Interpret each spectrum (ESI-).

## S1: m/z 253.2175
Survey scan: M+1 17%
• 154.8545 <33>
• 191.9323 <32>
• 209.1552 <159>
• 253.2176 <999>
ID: Ion formula C16H29O2-; adduct and structure open. Possibly formed in the source. Confidence 1.00. Retention 0.7 min. CE 77.
Peaks: 253.2176: precursor; 209.1552: C13H21O2-

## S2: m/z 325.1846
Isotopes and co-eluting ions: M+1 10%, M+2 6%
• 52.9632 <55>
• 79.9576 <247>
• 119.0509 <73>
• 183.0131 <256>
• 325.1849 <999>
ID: Ion C18H29O3S-, likely [M-H]- of C18H30O3S; structure open. Class: Benzene and substituted derivatives. Confidence 0.98. Retention 0.6 min. CE 77.
Peaks: 325.1849: precursor; 183.0131: C8H7O3S-; 119.0509: C8H7O-
Chance of each structure for C18H30O3S [M-H]-: 4-dodecan-3-ylbenzenesulfonic acid, CCCCCCCCCC(CC)c1ccc(S(=O)(=O)O)cc1 14%; 2-dodecan-3-ylbenzenesulfonic acid, CCCCCCCCCC(CC)c1ccccc1S(=O)(=O)O 5%; 4-dodecan-2-ylbenzenesulfonic acid, CCCCCCCCCCC(C)c1ccc(S(=O)(=O)O)cc1 5%; other 76%

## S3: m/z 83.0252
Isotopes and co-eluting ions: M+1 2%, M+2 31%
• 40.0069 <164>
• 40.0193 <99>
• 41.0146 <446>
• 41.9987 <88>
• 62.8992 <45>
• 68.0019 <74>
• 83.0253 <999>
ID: Ion C3H3N2O-, likely [M-H]- of C3H4N2O; structure open. Confidence 0.98. Retention 0.7 min. CE 77.
Peaks: 83.0253: precursor; 68.0019: C2N2O-•; 41.9987: CNO-; 40.0193: C2H2N-
Chance of each structure for C3H4N2O [M-H]-: N-cyanoacetamide, CC(=O)NC#N 25%; other 75%

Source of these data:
Sample origin: Escherichia coli
Instrument: Thermo Orbitrap Exploris 240
Sample: time: 0 h; strain: clinical isolate; material: bacterial cell pellet; dose: 4x MIC
Study: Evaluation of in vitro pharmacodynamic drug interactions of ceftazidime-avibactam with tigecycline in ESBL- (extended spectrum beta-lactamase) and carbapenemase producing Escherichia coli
